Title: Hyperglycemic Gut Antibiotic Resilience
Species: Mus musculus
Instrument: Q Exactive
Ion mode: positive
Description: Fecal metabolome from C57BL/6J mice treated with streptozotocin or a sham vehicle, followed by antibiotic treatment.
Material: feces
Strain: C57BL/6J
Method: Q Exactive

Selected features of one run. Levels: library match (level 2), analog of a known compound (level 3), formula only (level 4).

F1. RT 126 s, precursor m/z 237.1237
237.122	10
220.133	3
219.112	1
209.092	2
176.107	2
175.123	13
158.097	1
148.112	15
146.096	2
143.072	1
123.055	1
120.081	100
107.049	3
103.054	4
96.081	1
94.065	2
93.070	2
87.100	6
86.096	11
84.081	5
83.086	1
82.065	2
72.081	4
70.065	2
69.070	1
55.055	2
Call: The ion is C12H17N2O3+.
Peak assignments: 72.081 C4H10N+; 84.081 C5H10N+; 86.096 C5H12N+; 103.054 C8H7+; 120.081 C8H10N+; 148.112 C10H14N+ loss of C2H3NO3; 175.123 C11H15N2+ loss of CH2O3; 237.122 C12H17N2O3+ (precursor)

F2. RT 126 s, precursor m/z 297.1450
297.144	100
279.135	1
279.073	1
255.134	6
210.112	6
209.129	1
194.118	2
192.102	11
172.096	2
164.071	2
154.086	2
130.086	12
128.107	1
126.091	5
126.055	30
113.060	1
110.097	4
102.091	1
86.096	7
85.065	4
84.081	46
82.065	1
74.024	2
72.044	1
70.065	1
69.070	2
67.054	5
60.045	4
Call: C14H21N2O5+; most likely C14H20N2O5 as [M+H]+. No structure assigned. Class: Carboxylic acids and derivatives.
Peak assignments: 60.045 C2H6NO+; 67.054 C5H7+; 69.070 C5H9+; 84.081 C5H10N+; 85.065 C5H9O+; 86.096 C5H12N+; 110.097 C7H12N+; 126.055 C6H8NO2+; 126.091 C7H12NO+; 130.086 C6H12NO2+; 154.086 C8H12NO2+; 192.102 C11H14NO2+; 194.118 C11H16NO2+; 210.112 C11H16NO3+ loss of C3H5NO2; 255.134 C12H19N2O4+ loss of C2H2O; 297.144 C14H21N2O5+ (precursor)
Structure candidates for C14H20N2O5 [M+H]+, most likely first: CC(=O)NC(CCCCn1cc(O)c(=O)cc1C)C(=O)O (in silico), p=10%; CC(=O)NC(CCCCn1ccc(=O)c(O)c1C)C(=O)O (in silico), p=7%; none of these, p=83%

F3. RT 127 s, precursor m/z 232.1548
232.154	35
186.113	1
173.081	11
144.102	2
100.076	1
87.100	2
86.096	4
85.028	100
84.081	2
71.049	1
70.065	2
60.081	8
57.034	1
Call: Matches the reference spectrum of CAR 4:0: C11H22NO4, ion [M]+. Belongs to acylcarnitine.
Peak assignments: 57.034 C3H5O+; 60.081 C3H10N+; 71.049 C4H7O+; 85.028 C4H5O2+; 144.102 C7H14NO2+ loss of C4H8O2; 173.081 C8H13O4+ loss of C3H9N; 232.154 C11H22NO4+ (precursor)
